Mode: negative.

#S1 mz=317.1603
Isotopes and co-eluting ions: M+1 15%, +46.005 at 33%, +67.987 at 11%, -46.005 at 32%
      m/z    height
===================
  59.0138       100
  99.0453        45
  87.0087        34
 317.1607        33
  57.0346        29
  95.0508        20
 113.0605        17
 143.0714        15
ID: The ion is C15H25O7-. It comes off at 421 s. Energy setting: 30.
Peak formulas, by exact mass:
  317.1607 C15H25O7- (precursor)
  143.0714 C7H11O3-
  113.0605 C6H9O2-
  99.0453 C5H7O2-
  95.0508 C6H7O-
  87.0087 C3H3O3-
  59.0138 C2H3O2-
  57.0346 C3H5O-

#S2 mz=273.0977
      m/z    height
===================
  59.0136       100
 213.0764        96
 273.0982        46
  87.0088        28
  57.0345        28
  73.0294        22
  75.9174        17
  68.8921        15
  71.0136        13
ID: The ion is C12H17O7-. It comes off at 421 s. Energy setting: 30.
Peak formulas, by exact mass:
  273.0982 C12H17O7- (precursor)
  213.0764 C10H13O5-
  87.0088 C3H3O3-
  73.0294 C3H5O2-
  71.0136 C3H3O2-
  59.0136 C2H3O2-
  57.0345 C3H5O-

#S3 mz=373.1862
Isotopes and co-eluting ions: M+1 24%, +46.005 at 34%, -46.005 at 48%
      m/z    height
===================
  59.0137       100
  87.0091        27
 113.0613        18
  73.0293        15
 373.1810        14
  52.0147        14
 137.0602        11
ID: The ion is C18H29O8-. It comes off at 421 s. Energy setting: 30.
Peak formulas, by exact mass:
  137.0602 C8H9O2-
  113.0613 C6H9O2-
  87.0091 C3H3O3-
  73.0293 C3H5O2-
  59.0137 C2H3O2-

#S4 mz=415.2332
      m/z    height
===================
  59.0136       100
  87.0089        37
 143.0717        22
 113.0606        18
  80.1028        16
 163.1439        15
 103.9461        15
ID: The ion is C21H35O8-. It comes off at 421 s. Energy setting: 30.
Peak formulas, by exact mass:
  143.0717 C7H11O3-
  113.0606 C6H9O2-
  87.0089 C3H3O3-
  59.0136 C2H3O2-

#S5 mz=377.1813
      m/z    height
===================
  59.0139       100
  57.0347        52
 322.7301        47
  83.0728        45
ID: The ion is C17H29O9-. It comes off at 422 s. Energy setting: 30.
Peak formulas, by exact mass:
  59.0139 C2H3O2-
  57.0347 C3H5O-

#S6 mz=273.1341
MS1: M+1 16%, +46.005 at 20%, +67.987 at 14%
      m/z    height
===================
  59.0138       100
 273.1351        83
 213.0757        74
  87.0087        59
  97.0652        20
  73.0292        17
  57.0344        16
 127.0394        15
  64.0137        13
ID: The ion is C13H21O6-. It comes off at 422 s. Energy setting: 30.
Peak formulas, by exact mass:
  273.1351 C13H21O6- (precursor)
  127.0394 C6H7O3-
  97.0652 C6H9O-
  87.0087 C3H3O3-
  73.0292 C3H5O2-
  59.0138 C2H3O2-
  57.0344 C3H5O-

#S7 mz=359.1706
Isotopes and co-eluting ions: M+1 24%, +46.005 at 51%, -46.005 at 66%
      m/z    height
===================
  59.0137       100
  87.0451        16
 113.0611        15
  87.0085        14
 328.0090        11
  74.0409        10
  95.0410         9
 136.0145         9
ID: The ion is C17H27O8-. It comes off at 422 s. Energy setting: 30.
Peak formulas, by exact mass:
  113.0611 C6H9O2-
  87.0451 C4H7O2-
  87.0085 C3H3O3-
  59.0137 C2H3O2-

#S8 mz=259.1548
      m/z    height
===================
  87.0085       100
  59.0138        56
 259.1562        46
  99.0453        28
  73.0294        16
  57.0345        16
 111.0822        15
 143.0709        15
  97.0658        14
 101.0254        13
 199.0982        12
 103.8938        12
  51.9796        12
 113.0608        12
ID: The ion is C13H23O5-. It comes off at 422 s. Energy setting: 30.
Peak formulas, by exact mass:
  259.1562 C13H23O5- (precursor)
  199.0982 C10H15O4-
  143.0709 C7H11O3-
  113.0608 C6H9O2-
  111.0822 C7H11O-
  101.0254 C4H5O3-
  99.0453 C5H7O2-
  97.0658 C6H9O-
  87.0085 C3H3O3-
  73.0294 C3H5O2-
  59.0138 C2H3O2-
  57.0345 C3H5O-

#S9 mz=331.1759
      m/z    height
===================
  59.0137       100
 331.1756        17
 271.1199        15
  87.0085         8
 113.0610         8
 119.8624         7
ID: The ion is C16H27O7-. It comes off at 422 s. Energy setting: 30.
Peak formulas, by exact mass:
  331.1756 C16H27O7- (precursor)
  113.0610 C6H9O2-
  87.0085 C3H3O3-
  59.0137 C2H3O2-

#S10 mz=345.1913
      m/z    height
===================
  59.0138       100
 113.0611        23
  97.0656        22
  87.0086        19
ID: The ion is C17H29O7-. It comes off at 423 s. Energy setting: 30.
Peak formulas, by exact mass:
  113.0611 C6H9O2-
  97.0656 C6H9O-
  87.0086 C3H3O3-
  59.0138 C2H3O2-

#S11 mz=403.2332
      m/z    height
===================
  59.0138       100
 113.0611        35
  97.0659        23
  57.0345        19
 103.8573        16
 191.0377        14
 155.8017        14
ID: The ion is C20H35O8-. It comes off at 423 s. Energy setting: 30.
Peak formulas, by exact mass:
  113.0611 C6H9O2-
  97.0659 C6H9O-
  59.0138 C2H3O2-
  57.0345 C3H5O-

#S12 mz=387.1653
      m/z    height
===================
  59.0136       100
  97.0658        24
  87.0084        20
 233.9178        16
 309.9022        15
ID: The ion is C18H27O9-. It comes off at 423 s. Energy setting: 30.
Peak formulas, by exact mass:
  97.0658 C6H9O-
  87.0084 C3H3O3-
  59.0136 C2H3O2-

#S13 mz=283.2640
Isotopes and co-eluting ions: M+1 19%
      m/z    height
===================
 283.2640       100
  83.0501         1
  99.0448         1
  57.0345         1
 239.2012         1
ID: The ion is C18H35O2-. Likely class: Fatty Acyls. May be an in-source fragment. It comes off at 424 s. Energy setting: 30.
Peak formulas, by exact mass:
  283.2640 C18H35O2- (precursor)
  239.2012 C15H27O2-
  99.0448 C5H7O2-
  83.0501 C5H7O-
  57.0345 C3H5O-

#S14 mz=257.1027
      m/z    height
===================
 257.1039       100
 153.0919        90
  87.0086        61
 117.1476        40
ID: The ion is C12H17O6-. It comes off at 424 s. Energy setting: 30.
Peak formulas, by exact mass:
  257.1039 C12H17O6- (precursor)
  153.0919 C9H13O2-
  87.0086 C3H3O3-

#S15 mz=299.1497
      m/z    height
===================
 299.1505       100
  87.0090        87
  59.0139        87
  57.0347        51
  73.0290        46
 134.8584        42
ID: The ion is C15H23O6-. It comes off at 424 s. Energy setting: 30.
Peak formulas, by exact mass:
  299.1505 C15H23O6- (precursor)
  87.0090 C3H3O3-
  73.0290 C3H5O2-
  59.0139 C2H3O2-
  57.0347 C3H5O-

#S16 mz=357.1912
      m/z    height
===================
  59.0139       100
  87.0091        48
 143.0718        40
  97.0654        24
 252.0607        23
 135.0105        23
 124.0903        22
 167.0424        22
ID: The ion is C18H29O7-. It comes off at 424 s. Energy setting: 30.
Peak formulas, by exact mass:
  143.0718 C7H11O3-
  97.0654 C6H9O-
  87.0091 C3H3O3-
  59.0139 C2H3O2-

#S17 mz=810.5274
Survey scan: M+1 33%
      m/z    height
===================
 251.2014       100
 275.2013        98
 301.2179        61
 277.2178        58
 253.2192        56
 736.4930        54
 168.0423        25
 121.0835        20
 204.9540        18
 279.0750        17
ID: Fragments are those of a phosphatidylcholine. Mass fits PC 16:2_18:3, C42H74NO8P, as [M+CH3COO]-. It comes off at 424 s. Energy setting: 30.
Peak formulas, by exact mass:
  736.4930 C41H71NO8P-
  301.2179 C20H29O2-
  279.0750 C13H13NO6-•
  277.2178 C18H29O2-
  275.2013 C18H27O2-
  251.2014 C16H27O2-
  168.0423 C4H11NO4P-

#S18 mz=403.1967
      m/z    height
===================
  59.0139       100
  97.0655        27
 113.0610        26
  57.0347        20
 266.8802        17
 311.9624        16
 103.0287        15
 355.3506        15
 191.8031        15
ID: The ion is C19H31O9-. It comes off at 424 s. Energy setting: 30.
Peak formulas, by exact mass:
  113.0610 C6H9O2-
  97.0655 C6H9O-
  59.0139 C2H3O2-
  57.0347 C3H5O-

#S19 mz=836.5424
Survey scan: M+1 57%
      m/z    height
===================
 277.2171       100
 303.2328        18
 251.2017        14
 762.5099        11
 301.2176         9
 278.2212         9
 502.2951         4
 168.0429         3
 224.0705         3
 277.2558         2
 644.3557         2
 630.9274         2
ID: [M+CH3COO]- of PC 18:3_18:3, C44H76NO8P (rule-based lipid annotation). It comes off at 424 s. Energy setting: 30.
Peak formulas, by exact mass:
  303.2328 C20H31O2-
  301.2176 C20H29O2-
  277.2171 C18H29O2-
  251.2017 C16H27O2-

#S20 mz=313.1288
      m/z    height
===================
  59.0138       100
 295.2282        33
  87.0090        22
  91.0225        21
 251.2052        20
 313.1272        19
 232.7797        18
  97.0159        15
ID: The ion is C15H21O7-. Another ion of the same compound would help confirm this. It comes off at 424 s. Energy setting: 30.
Peak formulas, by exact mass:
  313.1272 C15H21O7- (precursor)
  87.0090 C3H3O3-
  59.0138 C2H3O2-

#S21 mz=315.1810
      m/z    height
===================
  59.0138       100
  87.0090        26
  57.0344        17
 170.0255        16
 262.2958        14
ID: The ion is C16H27O6-. It comes off at 424 s. Energy setting: 30.
Peak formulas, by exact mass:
  87.0090 C3H3O3-
  59.0138 C2H3O2-
  57.0344 C3H5O-

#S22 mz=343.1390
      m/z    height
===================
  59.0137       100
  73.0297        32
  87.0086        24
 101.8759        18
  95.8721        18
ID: The ion is C16H23O8-. It comes off at 424 s. Energy setting: 30.
Peak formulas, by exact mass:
  87.0086 C3H3O3-
  73.0297 C3H5O2-
  59.0137 C2H3O2-

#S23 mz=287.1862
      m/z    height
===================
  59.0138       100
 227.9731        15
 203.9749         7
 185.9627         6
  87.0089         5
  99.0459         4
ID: The ion is C15H27O5-. Another ion of the same compound would help confirm this. It comes off at 425 s. Energy setting: 30.
Peak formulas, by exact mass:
  87.0089 C3H3O3-
  59.0138 C2H3O2-

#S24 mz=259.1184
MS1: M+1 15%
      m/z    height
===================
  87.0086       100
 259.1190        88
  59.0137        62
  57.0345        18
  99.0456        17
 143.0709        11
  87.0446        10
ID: The ion is C12H19O6-. It comes off at 425 s. Energy setting: 30.
Peak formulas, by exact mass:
  259.1190 C12H19O6- (precursor)
  143.0709 C7H11O3-
  99.0456 C5H7O2-
  87.0446 C4H7O2-
  87.0086 C3H3O3-
  59.0137 C2H3O2-
  57.0345 C3H5O-

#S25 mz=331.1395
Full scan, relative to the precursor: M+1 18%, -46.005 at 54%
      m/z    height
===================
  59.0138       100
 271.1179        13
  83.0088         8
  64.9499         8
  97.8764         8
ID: The ion is C15H23O8-. It comes off at 425 s. Energy setting: 30.
Peak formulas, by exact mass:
  271.1179 C13H19O6-
  59.0138 C2H3O2-

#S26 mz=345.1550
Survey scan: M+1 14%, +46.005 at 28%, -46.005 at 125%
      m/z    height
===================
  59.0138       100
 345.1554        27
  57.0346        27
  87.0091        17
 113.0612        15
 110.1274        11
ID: The ion is C16H25O8-. It comes off at 425 s. Energy setting: 30.
Peak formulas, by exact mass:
  345.1554 C16H25O8- (precursor)
  113.0612 C6H9O2-
  87.0091 C3H3O3-
  59.0138 C2H3O2-
  57.0346 C3H5O-

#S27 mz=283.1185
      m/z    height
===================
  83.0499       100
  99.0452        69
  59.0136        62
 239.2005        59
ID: The ion is C14H19O6-. It comes off at 425 s. Energy setting: 30.
Peak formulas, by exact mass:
  99.0452 C5H7O2-
  83.0499 C5H7O-
  59.0136 C2H3O2-

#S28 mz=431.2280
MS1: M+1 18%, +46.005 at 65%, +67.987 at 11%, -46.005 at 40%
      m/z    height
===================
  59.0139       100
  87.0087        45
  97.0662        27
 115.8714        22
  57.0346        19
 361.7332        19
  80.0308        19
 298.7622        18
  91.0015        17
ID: The ion is C21H35O9-. It comes off at 425 s. Energy setting: 30.
Peak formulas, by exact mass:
  97.0662 C6H9O-
  87.0087 C3H3O3-
  59.0139 C2H3O2-
  57.0346 C3H5O-

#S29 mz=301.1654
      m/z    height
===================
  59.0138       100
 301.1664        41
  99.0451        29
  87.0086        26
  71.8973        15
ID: The ion is C15H25O6-. It comes off at 425 s. Energy setting: 30.
Peak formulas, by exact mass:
  301.1664 C15H25O6- (precursor)
  99.0451 C5H7O2-
  87.0086 C3H3O3-
  59.0138 C2H3O2-

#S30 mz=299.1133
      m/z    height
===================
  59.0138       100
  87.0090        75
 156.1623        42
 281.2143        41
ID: The ion is C14H19O7-. It comes off at 426 s. Energy setting: 30.
Peak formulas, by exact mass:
  87.0090 C3H3O3-
  59.0138 C2H3O2-

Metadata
Source: Caenorhabditis elegans
MS platform: Thermo Orbitrap ID-X Tribrid
Material: whole worms (day 1 adults)
Time: day 1 adult
Method: negative mode lipidomics, C18
Genotype: wild type
Medium: NGM plates with OP50, 51 mM NaCl
This injection: sample source: C.Elegans tissue
Data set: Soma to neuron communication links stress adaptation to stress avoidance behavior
